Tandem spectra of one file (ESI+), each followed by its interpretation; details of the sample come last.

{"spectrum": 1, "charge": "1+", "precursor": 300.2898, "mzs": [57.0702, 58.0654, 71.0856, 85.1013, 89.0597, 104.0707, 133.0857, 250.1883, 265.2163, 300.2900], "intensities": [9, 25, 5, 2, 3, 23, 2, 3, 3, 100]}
The ion is C18H38NO2+. tR 324 s.
Ranked candidates: laurcetium, CCCCCCCCCCCC[N+](C)(C)CC(=O)OCC as [M]+ (6%); carboxymethyl-dimethyl-tetradecylazanium, CCCCCCCCCCCCCC[N+](C)(C)CC(=O)O as [M+H]+ (4%); something else (90%)
Peaks: 57.0702: C4H9+; 58.0654: C3H8N+; 71.0856: C5H11+; 85.1013: C6H13+; 104.0707: C4H10NO2+; 300.2900: C18H38NO2+ (precursor)

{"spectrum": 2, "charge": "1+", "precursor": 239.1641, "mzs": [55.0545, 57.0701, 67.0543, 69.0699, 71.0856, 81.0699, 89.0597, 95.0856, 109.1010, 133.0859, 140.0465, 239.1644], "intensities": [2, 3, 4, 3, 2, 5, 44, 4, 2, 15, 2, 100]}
The ion is C14H23O3+. tR 328 s.
Peaks: 55.0545: C4H7+; 57.0701: C4H9+; 67.0543: C5H7+; 69.0699: C5H9+; 71.0856: C5H11+; 81.0699: C6H9+; 95.0856: C7H11+; 109.1010: C8H13+; 239.1644: C14H23O3+ (precursor)

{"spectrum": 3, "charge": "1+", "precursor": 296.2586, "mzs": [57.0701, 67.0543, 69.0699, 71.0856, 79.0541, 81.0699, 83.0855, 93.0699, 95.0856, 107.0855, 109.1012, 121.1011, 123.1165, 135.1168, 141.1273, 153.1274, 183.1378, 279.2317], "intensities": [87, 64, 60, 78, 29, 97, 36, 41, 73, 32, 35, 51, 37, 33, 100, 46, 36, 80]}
The ion is C18H34NO2+. tR 328 s.
Peaks: 57.0701: C4H9+; 67.0543: C5H7+; 69.0699: C5H9+; 71.0856: C5H11+; 79.0541: C6H7+; 81.0699: C6H9+; 83.0855: C6H11+; 93.0699: C7H9+; 95.0856: C7H11+; 107.0855: C8H11+; 109.1012: C8H13+; 123.1165: C9H15+; 135.1168: C10H15+; 141.1273: C9H17O+; 153.1274: C10H17O+; 183.1378: C11H19O2+; 279.2317: C18H31O2+

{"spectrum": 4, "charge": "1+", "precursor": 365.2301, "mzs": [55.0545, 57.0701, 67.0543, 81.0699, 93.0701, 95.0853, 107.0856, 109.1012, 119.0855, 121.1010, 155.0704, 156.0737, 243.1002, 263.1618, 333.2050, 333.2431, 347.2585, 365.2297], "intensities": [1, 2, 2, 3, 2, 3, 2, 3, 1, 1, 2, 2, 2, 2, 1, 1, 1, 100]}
The ion is C19H34NaO5+. Another ion of the same compound would help confirm this. tR 330 s.
Peaks: 55.0545: C4H7+; 57.0701: C4H9+; 67.0543: C5H7+; 81.0699: C6H9+; 93.0701: C7H9+; 95.0853: C7H11+; 107.0856: C8H11+; 109.1012: C8H13+; 119.0855: C9H11+; 155.0704: C8H11O3+; 263.1618: C14H24NaO3+; 333.2050: C18H30NaO4+; 365.2297: C19H34NaO5+ (precursor)

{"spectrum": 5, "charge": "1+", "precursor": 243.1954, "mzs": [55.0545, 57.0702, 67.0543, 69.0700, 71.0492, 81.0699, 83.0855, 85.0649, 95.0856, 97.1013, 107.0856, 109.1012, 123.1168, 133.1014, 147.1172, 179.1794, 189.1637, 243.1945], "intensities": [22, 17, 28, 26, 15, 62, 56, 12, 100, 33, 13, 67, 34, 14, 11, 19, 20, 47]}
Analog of FA 18:2;O; mass difference -54.0470, -C4H6. 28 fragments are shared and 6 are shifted. Formula C14H26O3, [M+H]+. The formula is firmer than the structure. tR 339 s.
Peaks: 55.0545: C4H7+; 57.0702: C4H9+; 67.0543: C5H7+; 69.0700: C5H9+; 71.0492: C4H7O+; 81.0699: C6H9+; 83.0855: C6H11+; 85.0649: C5H9O+; 95.0856: C7H11+; 97.1013: C7H13+; 107.0856: C8H11+; 109.1012: C8H13+; 123.1168: C9H15+; 133.1014: C10H13+; 147.1172: C11H15+; 189.1637: C14H21+; 243.1945: C14H27O3+ (precursor)

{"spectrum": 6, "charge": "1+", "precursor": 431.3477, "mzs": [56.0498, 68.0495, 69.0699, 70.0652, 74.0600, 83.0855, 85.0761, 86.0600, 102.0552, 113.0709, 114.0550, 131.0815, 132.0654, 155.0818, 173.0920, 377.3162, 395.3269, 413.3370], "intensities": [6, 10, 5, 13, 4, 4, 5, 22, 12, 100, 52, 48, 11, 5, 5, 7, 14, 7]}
C23H47N2O5+; most likely C23H46N2O5 as [M+H]+. No structure assigned. Likely class: Carboxylic acids and derivatives. tR 340 s.
Peaks: 56.0498: C3H6N+; 68.0495: C4H6N+; 69.0699: C5H9+; 70.0652: C4H8N+; 74.0600: C3H8NO+; 83.0855: C6H11+; 85.0761: C4H9N2+; 86.0600: C4H8NO+; 102.0552: C4H8NO2+; 113.0709: C5H9N2O+; 114.0550: C5H8NO2+; 131.0815: C5H11N2O2+; 132.0654: C5H10NO3+; 155.0818: C7H11N2O2+; 173.0920: C7H13N2O3+; 377.3162: C23H41N2O2+; 395.3269: C23H43N2O3+; 413.3370: C23H45N2O4+

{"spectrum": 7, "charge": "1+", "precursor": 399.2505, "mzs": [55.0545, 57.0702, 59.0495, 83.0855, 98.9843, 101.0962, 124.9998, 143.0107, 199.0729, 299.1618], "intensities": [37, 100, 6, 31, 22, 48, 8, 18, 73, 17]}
Tri(butoxyethyl)phosphate, C18H39O7P, [M+H]+, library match (level 2). SMILES CCCCOCCOP(=O)(OCCOCCCC)OCCOCCCC. (Organic phosphoric acids and derivatives). tR 341 s.
Peaks: 55.0545: C4H7+; 57.0702: C4H9+; 59.0495: C3H7O+; 83.0855: C6H11+; 98.9843: H4O4P+; 101.0962: C6H13O+; 124.9998: C2H6O4P+; 143.0107: C2H8O5P+; 199.0729: C6H16O5P+; 299.1618: C12H28O6P+

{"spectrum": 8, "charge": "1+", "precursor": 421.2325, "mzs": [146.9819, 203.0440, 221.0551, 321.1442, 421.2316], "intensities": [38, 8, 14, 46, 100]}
C18H39NaO7P+; most likely C18H39O7P as [M+Na]+. No structure assigned. Likely class: Organic phosphoric acids and derivatives. tR 342 s.
Ranked candidates for C18H39O7P [M+Na]+: Tri(butoxyethyl)phosphate, CCCCOCCOP(=O)(OCCOCCCC)OCCOCCCC (17%); something else (83%)
Peaks: 146.9819: C2H5NaO4P+; 203.0440: C6H13NaO4P+; 221.0551: C6H15NaO5P+; 321.1442: C12H27NaO6P+; 421.2316: C18H39NaO7P+ (precursor)

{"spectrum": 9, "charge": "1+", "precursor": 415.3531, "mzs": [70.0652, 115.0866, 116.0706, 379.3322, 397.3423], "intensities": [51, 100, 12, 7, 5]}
Level 3: related to the [M+H]+ ion of 3-hydroxyhexadecanoyl ornithine, CCCCCCCCCCCCCC(O)CC(=O)NC(CCCN)C(=O)O, with +C2H4 (+28.0313 Da). 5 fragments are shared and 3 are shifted. That gives C23H46N2O4 ([M+H]+). The scaffold is a hypothesis. tR 344 s.
Peaks: 70.0652: C4H8N+; 115.0866: C5H11N2O+; 116.0706: C5H10NO2+; 379.3322: C23H43N2O2+; 397.3423: C23H45N2O3+

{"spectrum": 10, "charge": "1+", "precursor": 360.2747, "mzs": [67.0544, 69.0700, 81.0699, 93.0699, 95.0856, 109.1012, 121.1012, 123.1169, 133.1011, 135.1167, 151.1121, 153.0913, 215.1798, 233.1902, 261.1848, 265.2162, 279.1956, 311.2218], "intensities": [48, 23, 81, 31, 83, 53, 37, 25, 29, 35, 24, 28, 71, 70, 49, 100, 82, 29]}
C19H38NO5+; most likely C19H34O5 as [M+NH4]+. No structure assigned. tR 346 s.
Peaks: 67.0544: C5H7+; 69.0700: C5H9+; 81.0699: C6H9+; 93.0699: C7H9+; 95.0856: C7H11+; 109.1012: C8H13+; 123.1169: C9H15+; 133.1011: C10H13+; 135.1167: C10H15+; 151.1121: C10H15O+; 153.0913: C9H13O2+; 215.1798: C16H23+; 233.1902: C16H25O+; 261.1848: C17H25O2+; 265.2162: C17H29O2+; 279.1956: C17H27O3+; 311.2218: C18H31O4+

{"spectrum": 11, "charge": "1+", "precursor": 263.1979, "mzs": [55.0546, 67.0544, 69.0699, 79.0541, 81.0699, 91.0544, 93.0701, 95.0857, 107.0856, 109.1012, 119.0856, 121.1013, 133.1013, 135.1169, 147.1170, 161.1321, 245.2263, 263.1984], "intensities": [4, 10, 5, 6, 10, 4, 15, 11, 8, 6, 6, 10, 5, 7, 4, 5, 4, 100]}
The ion is C15H28NaO2+. Another ion of the same compound would help confirm this. tR 346 s.
Peaks: 55.0546: C4H7+; 67.0544: C5H7+; 69.0699: C5H9+; 79.0541: C6H7+; 81.0699: C6H9+; 91.0544: C7H7+; 93.0701: C7H9+; 95.0857: C7H11+; 107.0856: C8H11+; 109.1012: C8H13+; 119.0856: C9H11+; 133.1013: C10H13+; 135.1169: C10H15+; 161.1321: C12H17+; 263.1984: C15H28NaO2+ (precursor)

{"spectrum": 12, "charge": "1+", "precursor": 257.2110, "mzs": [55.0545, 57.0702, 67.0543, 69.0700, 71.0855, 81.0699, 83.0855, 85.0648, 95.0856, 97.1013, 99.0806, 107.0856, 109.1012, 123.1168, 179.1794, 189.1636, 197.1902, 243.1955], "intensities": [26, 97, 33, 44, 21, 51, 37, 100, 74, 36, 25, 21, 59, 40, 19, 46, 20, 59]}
Level 3: related to FA 16:1, with +O -CH2 (+1.9793 Da). 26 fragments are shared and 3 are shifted. Likely C15H28O3, observed as [M+H]+. The formula is firmer than the structure. tR 348 s.
Peaks: 55.0545: C4H7+; 57.0702: C4H9+; 67.0543: C5H7+; 69.0700: C5H9+; 71.0855: C5H11+; 81.0699: C6H9+; 83.0855: C6H11+; 85.0648: C5H9O+; 95.0856: C7H11+; 97.1013: C7H13+; 99.0806: C6H11O+; 107.0856: C8H11+; 109.1012: C8H13+; 123.1168: C9H15+

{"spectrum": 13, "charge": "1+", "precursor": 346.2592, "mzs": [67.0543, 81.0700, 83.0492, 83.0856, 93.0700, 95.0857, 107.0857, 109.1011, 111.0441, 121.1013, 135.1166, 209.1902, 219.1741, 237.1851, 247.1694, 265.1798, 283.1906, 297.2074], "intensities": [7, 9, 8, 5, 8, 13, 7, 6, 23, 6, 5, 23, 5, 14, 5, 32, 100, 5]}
C18H36NO5+; most likely C18H32O5 as [M+NH4]+. No structure assigned. tR 350 s.
Peaks: 67.0543: C5H7+; 81.0700: C6H9+; 83.0492: C5H7O+; 83.0856: C6H11+; 93.0700: C7H9+; 95.0857: C7H11+; 107.0857: C8H11+; 109.1011: C8H13+; 111.0441: C6H7O2+; 135.1166: C10H15+; 209.1902: C14H25O+; 219.1741: C15H23O+; 237.1851: C15H25O2+; 247.1694: C16H23O2+; 265.1798: C16H25O3+; 283.1906: C16H27O4+; 297.2074: C17H29O4+

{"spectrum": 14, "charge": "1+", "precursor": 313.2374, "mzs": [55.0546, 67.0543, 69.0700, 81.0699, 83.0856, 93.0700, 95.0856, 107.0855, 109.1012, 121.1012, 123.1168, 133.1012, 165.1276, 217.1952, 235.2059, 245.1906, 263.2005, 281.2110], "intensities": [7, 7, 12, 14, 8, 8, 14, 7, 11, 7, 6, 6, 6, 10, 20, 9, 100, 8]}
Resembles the [M+H]+ spectrum of Acaranoic acid (CCCCCCCCCCC1CC(C(=O)O)C(C)C(=O)O1, m/z 299.2217); the precursor differs by +CH2. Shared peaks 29, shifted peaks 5. Ion C18H33O4+, neutral C18H32O4. The scaffold is a hypothesis. tR 358 s.
Peaks: 55.0546: C4H7+; 67.0543: C5H7+; 69.0700: C5H9+; 81.0699: C6H9+; 83.0856: C6H11+; 93.0700: C7H9+; 95.0856: C7H11+; 107.0855: C8H11+; 109.1012: C8H13+; 123.1168: C9H15+; 133.1012: C10H13+; 217.1952: C16H25+; 235.2059: C16H27O+; 245.1906: C17H25O+; 263.2005: C17H27O2+; 281.2110: C17H29O3+

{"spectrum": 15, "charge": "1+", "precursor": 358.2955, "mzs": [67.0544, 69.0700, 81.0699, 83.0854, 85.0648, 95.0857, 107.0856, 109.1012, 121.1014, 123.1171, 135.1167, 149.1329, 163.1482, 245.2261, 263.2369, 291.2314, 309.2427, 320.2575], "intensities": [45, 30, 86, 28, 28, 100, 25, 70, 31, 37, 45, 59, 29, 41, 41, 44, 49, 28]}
The ion is C20H40NO4+. tR 360 s.
Peaks: 67.0544: C5H7+; 69.0700: C5H9+; 81.0699: C6H9+; 83.0854: C6H11+; 85.0648: C5H9O+; 95.0857: C7H11+; 107.0856: C8H11+; 109.1012: C8H13+; 123.1171: C9H15+; 135.1167: C10H15+; 149.1329: C11H17+; 163.1482: C12H19+; 245.2261: C18H29+; 263.2369: C18H31O+; 291.2314: C19H31O2+; 309.2427: C19H33O3+

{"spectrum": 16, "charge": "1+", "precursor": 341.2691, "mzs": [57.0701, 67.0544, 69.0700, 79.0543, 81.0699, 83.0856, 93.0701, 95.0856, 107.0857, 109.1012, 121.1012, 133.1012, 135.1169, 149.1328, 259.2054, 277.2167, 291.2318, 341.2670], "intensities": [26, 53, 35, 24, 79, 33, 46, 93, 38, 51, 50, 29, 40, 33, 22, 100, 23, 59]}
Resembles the [M+H-H2O]+ spectrum of FA 18:1;O2 (m/z 297.2424); the precursor differs by +C2H4O. (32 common, 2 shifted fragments) Ion formula C20H37O4+. The scaffold is a hypothesis. tR 361 s.
Peaks: 57.0701: C4H9+; 67.0544: C5H7+; 69.0700: C5H9+; 79.0543: C6H7+; 81.0699: C6H9+; 83.0856: C6H11+; 93.0701: C7H9+; 95.0856: C7H11+; 107.0857: C8H11+; 109.1012: C8H13+; 133.1012: C10H13+; 135.1169: C10H15+; 149.1328: C11H17+; 341.2670: C20H37O4+ (precursor)

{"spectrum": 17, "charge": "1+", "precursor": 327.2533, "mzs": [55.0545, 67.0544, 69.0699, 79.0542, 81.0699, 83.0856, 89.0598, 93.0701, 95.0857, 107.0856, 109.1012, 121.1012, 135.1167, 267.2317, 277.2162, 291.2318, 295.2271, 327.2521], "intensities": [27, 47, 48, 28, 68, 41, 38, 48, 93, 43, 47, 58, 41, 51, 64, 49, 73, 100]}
C19H35O4+; most likely C19H34O4 as [M+H]+. No structure assigned. tR 362 s.
Peaks: 55.0545: C4H7+; 67.0544: C5H7+; 69.0699: C5H9+; 79.0542: C6H7+; 81.0699: C6H9+; 83.0856: C6H11+; 93.0701: C7H9+; 95.0857: C7H11+; 107.0856: C8H11+; 109.1012: C8H13+; 135.1167: C10H15+; 267.2317: C17H31O2+; 277.2162: C18H29O2+; 291.2318: C19H31O2+; 295.2271: C18H31O3+; 327.2521: C19H35O4+ (precursor)

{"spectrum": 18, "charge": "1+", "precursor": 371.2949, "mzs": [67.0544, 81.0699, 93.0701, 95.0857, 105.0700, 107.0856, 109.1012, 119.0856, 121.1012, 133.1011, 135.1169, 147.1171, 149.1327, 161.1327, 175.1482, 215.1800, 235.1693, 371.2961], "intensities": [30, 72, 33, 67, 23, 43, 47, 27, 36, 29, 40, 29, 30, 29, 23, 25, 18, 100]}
The ion is C25H39O2+. Likely class: Steroids and steroid derivatives. tR 363 s.
Peaks: 67.0544: C5H7+; 81.0699: C6H9+; 93.0701: C7H9+; 95.0857: C7H11+; 105.0700: C8H9+; 107.0856: C8H11+; 109.1012: C8H13+; 119.0856: C9H11+; 133.1011: C10H13+; 135.1169: C10H15+; 147.1171: C11H15+; 149.1327: C11H17+; 161.1327: C12H17+; 175.1482: C13H19+; 215.1800: C16H23+; 235.1693: C15H23O2+; 371.2961: C25H39O2+ (precursor)

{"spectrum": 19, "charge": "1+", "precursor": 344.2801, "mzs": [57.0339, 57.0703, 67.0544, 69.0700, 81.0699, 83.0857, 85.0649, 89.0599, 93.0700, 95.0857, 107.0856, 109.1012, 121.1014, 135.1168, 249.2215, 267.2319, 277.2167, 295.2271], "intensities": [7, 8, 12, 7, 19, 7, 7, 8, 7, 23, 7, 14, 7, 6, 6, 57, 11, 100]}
The ion is C19H38NO4+. Likely class: Fatty Acyls. tR 364 s.
Peaks: 57.0339: C3H5O+; 57.0703: C4H9+; 67.0544: C5H7+; 69.0700: C5H9+; 81.0699: C6H9+; 83.0857: C6H11+; 85.0649: C5H9O+; 93.0700: C7H9+; 95.0857: C7H11+; 107.0856: C8H11+; 109.1012: C8H13+; 135.1168: C10H15+; 249.2215: C17H29O+; 267.2319: C17H31O2+; 277.2167: C18H29O2+; 295.2271: C18H31O3+

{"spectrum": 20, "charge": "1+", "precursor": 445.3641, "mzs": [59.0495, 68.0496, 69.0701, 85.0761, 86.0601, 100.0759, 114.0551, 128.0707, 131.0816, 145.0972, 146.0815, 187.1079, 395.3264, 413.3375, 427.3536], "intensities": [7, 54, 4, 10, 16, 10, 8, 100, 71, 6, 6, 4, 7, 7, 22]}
Best ion formula, uncertain: C24H49N2O5+. tR 367 s.
Peaks: 59.0495: C3H7O+; 68.0496: C4H6N+; 69.0701: C5H9+; 85.0761: C4H9N2+; 86.0601: C4H8NO+; 100.0759: C5H10NO+; 114.0551: C5H8NO2+; 128.0707: C6H10NO2+; 131.0816: C5H11N2O2+; 145.0972: C6H13N2O2+; 146.0815: C6H12NO3+; 187.1079: C8H15N2O3+; 395.3264: C23H43N2O3+; 413.3375: C23H45N2O4+; 427.3536: C24H47N2O4+

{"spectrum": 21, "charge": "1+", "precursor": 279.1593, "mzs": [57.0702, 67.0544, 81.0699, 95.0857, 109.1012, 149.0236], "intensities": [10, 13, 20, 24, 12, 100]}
[M+H]+ of C16H22O4. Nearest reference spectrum Dibutyl phthalate, CCCCOC(=O)c1ccccc1C(=O)OCCCC; the fit is partial, so an isomer is as likely. tR 367 s.
Peaks: 57.0702: C4H9+; 67.0544: C5H7+; 81.0699: C6H9+; 95.0857: C7H11+; 109.1012: C8H13+; 149.0236: C8H5O3+

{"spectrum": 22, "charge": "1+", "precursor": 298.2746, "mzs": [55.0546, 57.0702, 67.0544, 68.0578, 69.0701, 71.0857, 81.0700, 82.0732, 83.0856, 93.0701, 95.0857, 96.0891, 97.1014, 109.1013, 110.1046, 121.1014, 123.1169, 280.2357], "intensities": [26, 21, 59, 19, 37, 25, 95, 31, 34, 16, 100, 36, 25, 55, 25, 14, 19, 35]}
The ion is C18H36NO2+. tR 369 s.
Peaks: 55.0546: C4H7+; 57.0702: C4H9+; 67.0544: C5H7+; 69.0701: C5H9+; 71.0857: C5H11+; 81.0700: C6H9+; 83.0856: C6H11+; 93.0701: C7H9+; 95.0857: C7H11+; 97.1014: C7H13+; 109.1013: C8H13+; 123.1169: C9H15+

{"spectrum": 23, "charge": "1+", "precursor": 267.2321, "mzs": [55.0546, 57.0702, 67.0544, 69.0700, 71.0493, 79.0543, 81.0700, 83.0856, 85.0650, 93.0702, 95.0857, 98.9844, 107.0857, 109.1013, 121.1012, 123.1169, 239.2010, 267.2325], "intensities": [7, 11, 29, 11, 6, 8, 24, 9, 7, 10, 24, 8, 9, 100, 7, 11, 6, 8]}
The ion is C17H31O2+. tR 370 s.
Peaks: 55.0546: C4H7+; 57.0702: C4H9+; 67.0544: C5H7+; 69.0700: C5H9+; 71.0493: C4H7O+; 79.0543: C6H7+; 81.0700: C6H9+; 83.0856: C6H11+; 85.0650: C5H9O+; 93.0702: C7H9+; 95.0857: C7H11+; 107.0857: C8H11+; 109.1013: C8H13+; 123.1169: C9H15+; 239.2010: C15H27O2+; 267.2325: C17H31O2+ (precursor)

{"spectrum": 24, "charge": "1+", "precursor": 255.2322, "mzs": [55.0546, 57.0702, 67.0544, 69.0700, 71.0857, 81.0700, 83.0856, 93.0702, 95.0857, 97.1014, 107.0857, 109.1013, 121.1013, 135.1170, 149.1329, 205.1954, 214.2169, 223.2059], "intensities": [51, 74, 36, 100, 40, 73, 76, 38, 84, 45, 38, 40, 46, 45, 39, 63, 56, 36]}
The ion is C16H31O2+. Likely class: Fatty Acyls. tR 372 s.
Peaks: 55.0546: C4H7+; 57.0702: C4H9+; 67.0544: C5H7+; 69.0700: C5H9+; 71.0857: C5H11+; 81.0700: C6H9+; 83.0856: C6H11+; 93.0702: C7H9+; 95.0857: C7H11+; 97.1014: C7H13+; 107.0857: C8H11+; 109.1013: C8H13+; 135.1170: C10H15+; 205.1954: C15H25+; 223.2059: C15H27O+

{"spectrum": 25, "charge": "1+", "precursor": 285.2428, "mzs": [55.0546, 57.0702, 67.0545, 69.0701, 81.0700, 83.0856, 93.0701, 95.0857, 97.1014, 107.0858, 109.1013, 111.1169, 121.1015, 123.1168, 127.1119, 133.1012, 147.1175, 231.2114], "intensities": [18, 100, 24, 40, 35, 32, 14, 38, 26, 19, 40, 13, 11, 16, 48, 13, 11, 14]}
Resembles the [M+H]+ spectrum of FA 18:2;O (m/z 297.2424); the precursor differs by -C. 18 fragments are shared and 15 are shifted. Formula C17H32O3, [M+H]+. The formula is firmer than the structure. tR 375 s.
Peaks: 55.0546: C4H7+; 57.0702: C4H9+; 67.0545: C5H7+; 69.0701: C5H9+; 81.0700: C6H9+; 83.0856: C6H11+; 93.0701: C7H9+; 95.0857: C7H11+; 97.1014: C7H13+; 107.0858: C8H11+; 109.1013: C8H13+; 111.1169: C8H15+; 123.1168: C9H15+; 127.1119: C8H15O+; 133.1012: C10H13+; 147.1175: C11H15+; 231.2114: C17H27+

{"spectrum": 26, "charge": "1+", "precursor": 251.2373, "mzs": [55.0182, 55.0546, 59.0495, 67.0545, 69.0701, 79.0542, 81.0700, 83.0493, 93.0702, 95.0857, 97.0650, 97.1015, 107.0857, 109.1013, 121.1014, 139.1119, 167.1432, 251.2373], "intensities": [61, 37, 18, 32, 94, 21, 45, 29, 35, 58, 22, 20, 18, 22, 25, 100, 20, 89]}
The ion is C17H31O+. tR 376 s.
Peaks: 55.0182: C3H3O+; 55.0546: C4H7+; 59.0495: C3H7O+; 67.0545: C5H7+; 69.0701: C5H9+; 79.0542: C6H7+; 81.0700: C6H9+; 83.0493: C5H7O+; 93.0702: C7H9+; 95.0857: C7H11+; 97.0650: C6H9O+; 97.1015: C7H13+; 107.0857: C8H11+; 109.1013: C8H13+; 139.1119: C9H15O+; 167.1432: C11H19O+; 251.2373: C17H31O+ (precursor)

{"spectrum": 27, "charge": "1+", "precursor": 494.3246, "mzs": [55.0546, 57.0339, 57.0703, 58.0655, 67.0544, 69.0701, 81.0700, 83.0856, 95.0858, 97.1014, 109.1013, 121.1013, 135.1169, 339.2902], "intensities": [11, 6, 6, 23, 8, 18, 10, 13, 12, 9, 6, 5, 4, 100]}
C24H49NO7P+; most likely C24H48NO7P as [M+H]+. No structure assigned. Likely class: Glycerophospholipids. tR 376 s.
Ranked candidates for C24H48NO7P [M+H]+: CCCCCCCCC=CCCCCCCCC(=O)OCC(O)COP(=O)(O)OCCNC (in silico) (12%); something else (88%)
Peaks: 55.0546: C4H7+; 57.0339: C3H5O+; 57.0703: C4H9+; 58.0655: C3H8N+; 67.0544: C5H7+; 69.0701: C5H9+; 81.0700: C6H9+; 83.0856: C6H11+; 95.0858: C7H11+; 97.1014: C7H13+; 109.1013: C8H13+; 135.1169: C10H15+; 339.2902: C21H39O3+

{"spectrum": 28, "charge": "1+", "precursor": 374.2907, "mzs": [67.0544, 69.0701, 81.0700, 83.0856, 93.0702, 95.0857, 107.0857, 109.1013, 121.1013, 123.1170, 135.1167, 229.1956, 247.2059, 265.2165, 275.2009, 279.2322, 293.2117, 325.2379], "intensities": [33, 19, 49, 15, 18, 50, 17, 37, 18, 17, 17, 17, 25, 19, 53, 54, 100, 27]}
C20H40NO5+; most likely C20H36O5 as [M+NH4]+. No structure assigned. tR 378 s.
Peaks: 67.0544: C5H7+; 69.0701: C5H9+; 81.0700: C6H9+; 83.0856: C6H11+; 93.0702: C7H9+; 95.0857: C7H11+; 107.0857: C8H11+; 109.1013: C8H13+; 123.1170: C9H15+; 135.1167: C10H15+; 229.1956: C17H25+; 247.2059: C17H27O+; 265.2165: C17H29O2+; 275.2009: C18H27O2+; 279.2322: C18H31O2+; 293.2117: C18H29O3+; 325.2379: C19H33O4+

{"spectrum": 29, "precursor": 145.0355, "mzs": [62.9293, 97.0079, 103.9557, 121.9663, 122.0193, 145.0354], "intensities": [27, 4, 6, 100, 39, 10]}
Not annotated. tR 378 s.

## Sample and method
Source given for the study: community of bacterial strains
MS platform: Q Exactive Plus
Sample: extract: ethyl acetate; material: bacterial culture ethyl acetate extract; setting: sponge inner cup; method: Q Exactive Plus, C18, positive mode; medium: marine broth
Data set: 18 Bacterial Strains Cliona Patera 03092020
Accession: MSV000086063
